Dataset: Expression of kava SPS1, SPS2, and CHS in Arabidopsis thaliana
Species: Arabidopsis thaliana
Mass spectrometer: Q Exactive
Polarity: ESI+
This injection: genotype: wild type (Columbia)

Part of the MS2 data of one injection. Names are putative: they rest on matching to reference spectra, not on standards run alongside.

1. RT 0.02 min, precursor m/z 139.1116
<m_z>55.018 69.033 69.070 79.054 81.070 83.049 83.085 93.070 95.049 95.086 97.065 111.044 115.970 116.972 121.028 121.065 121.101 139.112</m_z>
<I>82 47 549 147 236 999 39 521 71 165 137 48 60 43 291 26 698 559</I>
<ion>"C3H3O+ (loss of C6H12)" "C4H5O+ (loss of C5H10)" "C5H9+ (loss of C4H6O)" "C6H7+ (loss of C3H8O)" "C6H9+ (loss of C3H6O)" "C5H7O+ (loss of C4H8)" "" "C7H9+ (loss of C2H6O)" "C6H7O+ (loss of C3H8)" "C7H11+ (loss of C2H4O)" "C6H9O+ (loss of C3H6)" "" "" "" "" "" "C9H13+ (loss of H2O)" "C9H15O+ precursor"</ion>
Assignment: The ion is C9H15O+.

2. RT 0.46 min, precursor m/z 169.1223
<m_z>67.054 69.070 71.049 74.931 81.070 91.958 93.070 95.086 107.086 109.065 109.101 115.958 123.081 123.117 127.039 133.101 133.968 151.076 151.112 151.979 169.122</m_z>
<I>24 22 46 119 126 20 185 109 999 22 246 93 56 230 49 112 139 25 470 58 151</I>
<ion>"" "" "C4H7O+ (loss of C6H10O)" "" "C6H9+ (loss of C4H8O2)" "" "C7H9+ (loss of C3H8O2)" "C7H11+ (loss of C3H6O2)" "C8H11+ (loss of C2H6O2)" "" "C8H13+ (loss of C2H4O2)" "" "C8H11O+ (loss of C2H6O)" "C9H15+ (loss of CH2O2)" "" "C10H13+ (loss of 2 H2O)" "" "" "C10H15O+ (loss of H2O)" "" "C10H17O2+ precursor"</ion>
Assignment: Ion C10H17O2+, likely [M+H]+ of C10H16O2; structure open.

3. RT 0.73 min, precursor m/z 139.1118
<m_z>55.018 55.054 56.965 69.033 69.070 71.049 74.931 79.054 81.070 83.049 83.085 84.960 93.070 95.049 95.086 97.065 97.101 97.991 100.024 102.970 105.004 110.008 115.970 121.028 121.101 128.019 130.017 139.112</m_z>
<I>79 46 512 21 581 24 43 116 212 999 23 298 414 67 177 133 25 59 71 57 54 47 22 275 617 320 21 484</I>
<ion>"C3H3O+ (loss of C6H12)" "C4H7+ (loss of C5H8O)" "" "" "C5H9+ (loss of C4H6O)" "" "" "C6H7+ (loss of C3H8O)" "C6H9+ (loss of C3H6O)" "C5H7O+ (loss of C4H8)" "" "" "C7H9+ (loss of C2H6O)" "C6H7O+ (loss of C3H8)" "C7H11+ (loss of C2H4O)" "C6H9O+ (loss of C3H6)" "" "" "" "" "" "" "" "" "C9H13+ (loss of H2O)" "" "" "C9H15O+ precursor"</ion>
Assignment: The ion is C9H15O+.
Candidates for C9H14O [M+H]+, with the chance of each: Trans,cis-2,6-Nonadienal, CCC=CCCC=CC=O 0.16 | 7-methyloct-6-en-1-yn-3-ol, C#CC(O)CCC=C(C)C 0.05 | CC(C)C1C=CC(=O)CC1 0.05 | not listed 0.74

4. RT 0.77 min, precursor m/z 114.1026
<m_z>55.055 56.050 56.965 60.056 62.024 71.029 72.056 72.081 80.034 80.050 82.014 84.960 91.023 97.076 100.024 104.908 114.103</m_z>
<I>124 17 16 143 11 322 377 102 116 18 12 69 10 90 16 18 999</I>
<ion>"C4H7+ (loss of CH5N3)" "C3H6N+ (loss of C2H6N2)" "" "" "" "" "" "C4H10N+ (loss of CH2N2)" "" "" "" "" "" "C5H9N2+ (loss of NH3)" "" "" "C5H12N3+ precursor"</ion>
Assignment: Ion C5H12N3+, likely [M+H]+ of C5H11N3; structure open.
Candidates for C5H11N3 [M+H]+, with the chance of each: 2-but-3-enylguanidine, C=CCCN=C(N)N 0.42 | not listed 0.58

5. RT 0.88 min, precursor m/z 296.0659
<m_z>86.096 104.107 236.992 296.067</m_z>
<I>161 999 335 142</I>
<ion>"C5H12N+" "C5H14NO+ choline" "C5H11KO6P+ (piece *CCOP(=O)([O-])OCC(O)CO)" "C8H20KNO6P+ precursor"</ion>
Assignment: Best structure, with high confidence: Glycero-3-phosphocholine, C[N+](C)(C)CCOP(=O)([O-])OCC(O)CO (C8H20NO6P, [M+K]+). Likely class: Glycerophospholipids.
Candidates for C8H20NO6P [M+K]+, with the chance of each: Glycero-3-phosphocholine, C[N+](C)(C)CCOP(=O)([O-])OCC(O)CO 0.95 | not listed 0.05

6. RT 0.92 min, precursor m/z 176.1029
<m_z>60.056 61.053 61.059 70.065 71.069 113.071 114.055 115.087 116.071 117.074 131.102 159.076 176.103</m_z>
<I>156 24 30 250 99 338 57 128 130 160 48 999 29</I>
<ion>"" "" "" "C4H8N+ (loss of C2H6N2O3)" "" "C5H9N2O+ (loss of CH5NO2)" "C5H8NO2+ (loss of CH6N2O)" "C5H11N2O+ (loss of CH3NO2)" "C5H10NO2+ (piece *CCCC(N)C(=O)O)" "" "" "C6H11N2O3+ (loss of NH3)" "C6H14N3O3+ precursor"</ion>
Assignment: Level 2: Citrulline | C6H13N3O3 | [M+H]+ | NC(=O)NCCCC(N)C(=O)O. (Organic acids and derivatives / Carboxylic acids and derivatives)

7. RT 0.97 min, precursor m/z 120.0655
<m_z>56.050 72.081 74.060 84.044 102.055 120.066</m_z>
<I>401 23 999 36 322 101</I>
<ion>"C3H6N+ (loss of CH2O2 + H2O)" "" "C3H8NO+ (loss of CH2O2)" "" "C4H8NO2+ (loss of H2O)" "C4H10NO3+ precursor"</ion>
Assignment: Ion C4H10NO3+, likely [M+H]+ of C4H9NO3; structure open. Likely class: Carboxylic acids and derivatives.
Candidates for C4H9NO3 [M+H]+, with the chance of each: threonine, CC(O)C(N)C(=O)O 0.16 | not listed 0.84

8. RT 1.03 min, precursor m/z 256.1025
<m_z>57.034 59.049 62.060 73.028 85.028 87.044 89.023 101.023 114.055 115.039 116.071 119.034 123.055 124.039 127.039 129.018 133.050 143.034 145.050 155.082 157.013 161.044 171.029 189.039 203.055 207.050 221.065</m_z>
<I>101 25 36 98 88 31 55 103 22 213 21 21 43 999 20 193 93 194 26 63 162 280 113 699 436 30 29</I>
<ion>"C3H5O+ (loss of C5H13NO7)" "" "" "C3H5O2+ (loss of C5H13NO6)" "C4H5O2+ (loss of C4H13NO6)" "" "C3H5O3+ (loss of C5H13NO5)" "C4H5O3+ (loss of C4H13NO5)" "" "C5H7O3+ (loss of C3H11NO5)" "" "" "" "" "" "C5H5O4+ (loss of C3H13NO4)" "C5H9O4+ (loss of C3H9NO4)" "C6H7O4+ (loss of C2H11NO4)" "" "" "C6H5O5+ (loss of C2H13NO3)" "C6H9O5+ (loss of C2H9NO3)" "C7H7O5+ (loss of CH11NO3)" "C7H9O6+ (loss of CH9NO2)" "C8H11O6+ (loss of 2 H2O + NH3)" "" ""</ion>
Assignment: The ion is C8H18NO8+.

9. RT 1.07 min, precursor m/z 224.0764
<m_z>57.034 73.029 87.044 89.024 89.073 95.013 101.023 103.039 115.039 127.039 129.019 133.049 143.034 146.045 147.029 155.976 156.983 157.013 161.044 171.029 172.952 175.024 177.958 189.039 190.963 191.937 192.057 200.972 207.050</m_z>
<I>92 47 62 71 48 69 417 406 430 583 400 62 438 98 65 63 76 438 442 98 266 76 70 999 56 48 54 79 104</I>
<ion>"C3H5O+ (loss of C4H9NO6)" "C3H5O2+ (loss of C4H9NO5)" "C4H7O2+ (loss of C3H7NO5)" "C3H5O3+ (loss of C4H9NO4)" "" "C5H3O2+ (loss of C2H11NO5)" "C4H5O3+ (loss of C3H9NO4)" "C4H7O3+ (loss of C3H7NO4)" "C5H7O3+ (loss of C2H7NO4)" "C6H7O3+ (loss of CH7NO4)" "C5H5O4+ (loss of C2H9NO3)" "C5H9O4+ (loss of C2H5NO3)" "C6H7O4+ (loss of CH7NO3)" "" "C5H7O5+ (loss of C2H7NO2)" "" "" "C6H5O5+ (loss of CH9NO2)" "C6H9O5+ (loss of CH5NO2)" "C7H7O5+ (loss of 2 H2O + NH3)" "" "C6H7O6+ (loss of CH7NO)" "" "C7H9O6+ (loss of H2O + NH3)" "" "" "" "" "C7H11O7+ (loss of NH3)"</ion>
Assignment: Ion C7H14NO7+, likely [M+NH4]+ of C7H10O7; structure open.

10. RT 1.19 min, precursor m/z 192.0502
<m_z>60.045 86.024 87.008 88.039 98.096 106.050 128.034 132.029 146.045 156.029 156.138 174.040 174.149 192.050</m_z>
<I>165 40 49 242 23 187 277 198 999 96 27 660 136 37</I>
<ion>"C2H6NO+ (loss of C4H4O5)" "" "C3H3O3+ (loss of C3H7NO3)" "C3H6NO2+ (loss of C3H4O4)" "" "C3H8NO3+ (loss of C3H2O3)" "C5H6NO3+ (loss of CH2O2 + H2O)" "C4H6NO4+ (loss of C2H4O2)" "C5H8NO4+ (loss of CH2O2)" "C6H6NO4+ (loss of 2 H2O)" "" "C6H8NO5+ (loss of H2O)" "" "C6H10NO6+ precursor"</ion>
Assignment: Ion C6H10NO6+, likely [M+H]+ of C6H9NO6; structure open. Likely class: Carboxylic acids and derivatives.
Candidates for C6H9NO6 [M+H]+, with the chance of each: 2-amino-3-(2-carboxyacetyl)oxypropanoic acid, NC(COC(=O)CC(=O)O)C(=O)O 0.08 | O=C(O)CC(=O)NC(CO)C(=O)O (in silico) 0.05 | not listed 0.87

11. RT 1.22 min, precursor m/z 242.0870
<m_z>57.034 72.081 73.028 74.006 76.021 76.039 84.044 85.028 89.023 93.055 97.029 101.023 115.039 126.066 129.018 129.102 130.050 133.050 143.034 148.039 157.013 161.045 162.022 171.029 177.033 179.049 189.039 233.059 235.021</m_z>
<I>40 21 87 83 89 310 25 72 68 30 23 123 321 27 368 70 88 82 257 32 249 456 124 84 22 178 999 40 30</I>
<ion>"C3H5O+ (loss of C4H11NO7)" "" "C3H5O2+ (loss of C4H11NO6)" "" "" "" "" "C4H5O2+ (loss of C3H11NO6)" "C3H5O3+ (loss of C4H11NO5)" "" "" "C4H5O3+ (loss of C3H11NO5)" "C5H7O3+ (loss of C2H9NO5)" "" "C5H5O4+ (loss of C2H11NO4)" "" "" "C5H9O4+ (loss of C2H7NO4)" "C6H7O4+ (loss of CH9NO4)" "" "C6H5O5+ (loss of CH11NO3)" "C6H9O5+ (loss of CH7NO3)" "" "C7H7O5+ (loss of H9NO3)" "" "" "C7H9O6+ (loss of 2 H2O + NH3)" "" ""</ion>
Assignment: The ion is C7H16NO8+.

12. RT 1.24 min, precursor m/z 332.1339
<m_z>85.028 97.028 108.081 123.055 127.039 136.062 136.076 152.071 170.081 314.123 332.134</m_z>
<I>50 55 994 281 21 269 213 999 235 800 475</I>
<ion>"C4H5O2+" "C5H5O2+" "C7H10N+" "" "" "" "C8H10NO+ (loss of C6H12O7)" "C8H10NO2+ (loss of C6H12O6)" "C8H12NO3+ (loss of C6H10O5)" "C14H20NO7+ (loss of H2O)" "C14H22NO8+ precursor"</ion>
Assignment: The ion is C14H22NO8+. Likely class: Pyridines and derivatives.

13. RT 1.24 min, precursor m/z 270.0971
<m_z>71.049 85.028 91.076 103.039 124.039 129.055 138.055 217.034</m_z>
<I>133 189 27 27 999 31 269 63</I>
<ion>"C4H7O+ (loss of C8H9NO5)" "C4H5O2+ (loss of C8H11NO4)" "" "" "C6H6NO2+ (loss of C6H10O4)" "" "C7H8NO2+ (loss of C5H8O4)" ""</ion>
Assignment: The ion is C12H16NO6+.

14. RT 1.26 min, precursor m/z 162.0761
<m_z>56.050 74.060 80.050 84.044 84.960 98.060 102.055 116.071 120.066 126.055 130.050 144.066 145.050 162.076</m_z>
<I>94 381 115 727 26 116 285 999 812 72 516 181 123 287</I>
<ion>"C3H6N+ (loss of C3H6O4)" "C3H8NO+ (loss of C3H4O3)" "C5H6N+ (loss of CH6O4)" "C4H6NO+ (loss of C2H6O3)" "" "C5H8NO+ (loss of CH2O2 + H2O)" "C4H8NO2+ (loss of C2H4O2)" "C5H10NO2+ (loss of CH2O2)" "C4H10NO3+ (loss of C2H2O)" "C6H8NO2+ (loss of 2 H2O)" "C5H8NO3+ (loss of CH4O)" "C6H10NO3+ (loss of H2O)" "C6H9O4+ (loss of NH3)" "C6H12NO4+ precursor"</ion>
Assignment: Ion C6H12NO4+, likely [M+H]+ of C6H11NO4; structure open. Likely class: Carboxylic acids and derivatives.
Candidates for C6H11NO4 [M+H]+, with the chance of each: Glutamic acid gamma methyl ester, COC(=O)CCC(N)C(=O)O 0.07 | N-acetyl-threonine, CC(=O)NC(C(=O)O)C(C)O 0.05 | O-acetyl-threonine, CC(=O)OC(C)C(N)C(=O)O 0.05 | not listed 0.83

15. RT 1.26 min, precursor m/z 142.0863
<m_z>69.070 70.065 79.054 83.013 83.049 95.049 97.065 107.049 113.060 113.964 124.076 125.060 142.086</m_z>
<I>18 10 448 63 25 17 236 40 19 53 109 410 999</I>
<ion>"C5H9+ (loss of C2H3NO2)" "" "C6H7+ (loss of CH5NO2)" "C4H3O2+ (loss of C3H9N)" "C5H7O+ (loss of C2H5NO)" "" "C6H9O+ (loss of CH3NO)" "C7H7O+ (loss of H2O + NH3)" "C6H9O2+ (loss of CH3N)" "" "C7H10NO+ (loss of H2O)" "C7H9O2+ (loss of NH3)" "C7H12NO2+ precursor"</ion>
Assignment: The ion is C7H12NO2+.

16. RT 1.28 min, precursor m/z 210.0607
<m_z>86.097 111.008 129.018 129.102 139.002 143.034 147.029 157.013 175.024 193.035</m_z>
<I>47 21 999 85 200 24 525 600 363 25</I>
<ion>"" "C5H3O3+ (loss of CH9NO4)" "C5H5O4+ (loss of CH7NO3)" "" "" "" "C5H7O5+ (loss of CH5NO2)" "C6H5O5+ (loss of 2 H2O + NH3)" "C6H7O6+ (loss of H2O + NH3)" "C6H9O7+ (loss of NH3)"</ion>
Assignment: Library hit: Citric acid; C6H8O7; [M+NH4]+; O=C(O)CC(O)(CC(=O)O)C(=O)O. Compound class: Carboxylic acids and derivatives.

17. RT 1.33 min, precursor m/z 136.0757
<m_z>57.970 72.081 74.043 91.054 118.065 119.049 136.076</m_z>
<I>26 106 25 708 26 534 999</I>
<ion>"" "" "" "C7H7+ (loss of CH3NO)" "" "C8H7O+ (loss of NH3)" "C8H10NO+ precursor"</ion>
Assignment: The ion is C8H10NO+. May be an in-source fragment.

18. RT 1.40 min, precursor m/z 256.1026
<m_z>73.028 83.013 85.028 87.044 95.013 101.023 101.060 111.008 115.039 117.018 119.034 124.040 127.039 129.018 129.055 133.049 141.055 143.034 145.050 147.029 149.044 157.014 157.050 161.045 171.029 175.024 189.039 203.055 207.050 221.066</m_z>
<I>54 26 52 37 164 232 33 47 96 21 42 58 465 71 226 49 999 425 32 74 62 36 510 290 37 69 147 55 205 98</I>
<ion>"C3H5O2+ (loss of C5H13NO6)" "" "C4H5O2+ (loss of C4H13NO6)" "" "C5H3O2+ (loss of C3H15NO6)" "C4H5O3+ (loss of C4H13NO5)" "" "C5H3O3+ (loss of C3H15NO5)" "C5H7O3+ (loss of C3H11NO5)" "" "C4H7O4+ (loss of C4H11NO4)" "" "C6H7O3+ (loss of C2H11NO5)" "C5H5O4+ (loss of C3H13NO4)" "C6H9O3+ (loss of C2H9NO5)" "C5H9O4+ (loss of C3H9NO4)" "C7H9O3+ (loss of CH9NO5)" "C6H7O4+ (loss of C2H11NO4)" "" "C5H7O5+ (loss of C3H11NO3)" "C5H9O5+ (loss of C3H9NO3)" "" "C7H9O4+ (loss of CH9NO4)" "C6H9O5+ (loss of C2H9NO3)" "" "C6H7O6+ (loss of C2H11NO2)" "C7H9O6+ (loss of CH9NO2)" "C8H11O6+ (loss of 2 H2O + NH3)" "C7H11O7+ (loss of CH7NO)" "C8H13O7+ (loss of H2O + NH3)"</ion>
Assignment: Ion C8H18NO8+, likely [M+NH4]+ of C8H14O8; structure open.
